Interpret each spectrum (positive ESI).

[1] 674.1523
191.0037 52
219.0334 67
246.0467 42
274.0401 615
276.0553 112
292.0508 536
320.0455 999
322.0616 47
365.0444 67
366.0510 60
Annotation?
No confident match or formula. Retention time: 108 s.

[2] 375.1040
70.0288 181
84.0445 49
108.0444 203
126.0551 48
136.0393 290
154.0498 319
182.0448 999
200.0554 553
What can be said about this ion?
Best formula C14H18N2O10 as [M+H]+; not identified further. Retention time: 114 s.
Peak assignments: 200.0554 C8H10NO5+ | 182.0448 C8H8NO4+ | 154.0498 C7H8NO3+ | 136.0393 C7H6NO2+ | 126.0551 C6H8NO2+ | 108.0444 C6H6NO+ | 84.0445 C4H6NO+ | 70.0288 C3H4NO+

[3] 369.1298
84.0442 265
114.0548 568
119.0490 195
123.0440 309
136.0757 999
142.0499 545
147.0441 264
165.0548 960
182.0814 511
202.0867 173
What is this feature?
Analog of alpha-Glutamyl-Tyrosine (NC(CCC(=O)O)C(=O)NC(Cc1ccc(O)cc1)C(=O)O); mass difference +58.0055, +C2H2O2. So [M+H]+ of C16H20N2O8. Treat the relationship as a lead only. Retention time: 109 s.
Peak assignments: 182.0814 C9H12NO3+ | 165.0548 C9H9O3+ | 147.0441 C9H7O2+ | 142.0499 C6H8NO3+ | 136.0757 C8H10NO+ | 123.0440 C7H7O2+ | 119.0490 C8H7O+ | 114.0548 C5H8NO2+ | 84.0442 C4H6NO+

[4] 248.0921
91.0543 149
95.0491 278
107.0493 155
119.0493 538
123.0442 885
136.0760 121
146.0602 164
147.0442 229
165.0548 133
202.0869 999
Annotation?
Composition C13H14NO4+; not identified further. Likely class: Carboxylic acids and derivatives. Retention time: 108 s.
Peak assignments: 202.0869 C12H12NO2+ | 165.0548 C9H9O3+ | 147.0442 C9H7O2+ | 146.0602 C9H8NO+ | 136.0760 C8H10NO+ | 123.0442 C7H7O2+ | 119.0493 C8H7O+ | 107.0493 C7H7O+ | 95.0491 C6H7O+ | 91.0543 C7H7+

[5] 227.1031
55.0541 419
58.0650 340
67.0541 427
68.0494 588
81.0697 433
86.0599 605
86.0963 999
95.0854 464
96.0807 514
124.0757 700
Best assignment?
Composition C10H15N2O4+; not identified further. Retention time: 109 s.
Peak assignments: 124.0757 C7H10NO+ | 96.0807 C6H10N+ | 95.0854 C7H11+ | 86.0963 C5H12N+ | 86.0599 C4H8NO+ | 81.0697 C6H9+ | 68.0494 C4H6N+ | 67.0541 C5H7+ | 58.0650 C3H8N+ | 55.0541 C4H7+

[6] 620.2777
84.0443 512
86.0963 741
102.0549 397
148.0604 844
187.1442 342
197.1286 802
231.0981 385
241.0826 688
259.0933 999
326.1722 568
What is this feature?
Likely formula C25H41N5O13 ([M+H]+, ion C25H42N5O13+). Likely class: Polypeptides. Retention time: 109 s.
Ranked candidates for C25H41N5O13 [M+H]+: CC(C)CC(N)C(=O)NC(C(=O)NC(CCC(=O)O)C(=O)NC(CCC(=O)O)C(=O)NC(CCC(=O)O)C(=O)O)C(C)O (in silico): 9% | CCC(C)C(N)C(=O)NC(C(=O)NC(CCC(=O)O)C(=O)NC(CCC(=O)O)C(=O)NC(CCC(=O)O)C(=O)O)C(C)O (in silico): 4% | none of these: 87%
Peak assignments: 259.0933 C10H15N2O6+ | 241.0826 C10H13N2O5+ | 231.0981 C9H15N2O5+ | 197.1286 C10H17N2O2+ | 187.1442 C9H19N2O2+ | 148.0604 C5H10NO4+ | 102.0549 C4H8NO2+ | 86.0963 C5H12N+ | 84.0443 C4H6NO+

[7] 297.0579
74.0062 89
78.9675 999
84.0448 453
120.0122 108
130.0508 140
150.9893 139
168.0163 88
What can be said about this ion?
Likely formula C9H16N2O5S2 ([M+H]+, ion C9H17N2O5S2+). Likely class: Carboxylic acids and derivatives. Retention time: 129 s.
Ranked candidates for C9H16N2O5S2 [M+H]+: CSSCC(NC(=O)CCC(N)C(=O)O)C(=O)O (in silico): 22% | none of these: 78%
Peak assignments: 120.0122 C3H6NO2S+ | 84.0448 C4H6NO+ | 78.9675 CH3S2+ | 74.0062 C2H4NS+

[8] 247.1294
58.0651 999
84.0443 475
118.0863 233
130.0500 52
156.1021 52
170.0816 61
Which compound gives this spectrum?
Likely formula C10H18N2O5 ([M+H]+, ion C10H19N2O5+). Likely class: Carboxylic acids and derivatives. Retention time: 117 s.
Ranked candidates for C10H18N2O5 [M+H]+: CCC(NC(=O)CCC(N)C(=O)O)C(=O)OC (in silico): 10% | none of these: 90%
Peak assignments: 170.0816 C8H12NO3+ | 156.1021 C8H14NO2+ | 130.0500 C5H8NO3+ | 118.0863 C5H12NO2+ | 84.0443 C4H6NO+ | 58.0651 C3H8N+

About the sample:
Sample origin: Escherichia coli
MS platform: Orbitrap ID-X
Method: Orbitrap ID-X LC-MS/MS
Extract: methanol pellet extraction
Medium: M20
Project: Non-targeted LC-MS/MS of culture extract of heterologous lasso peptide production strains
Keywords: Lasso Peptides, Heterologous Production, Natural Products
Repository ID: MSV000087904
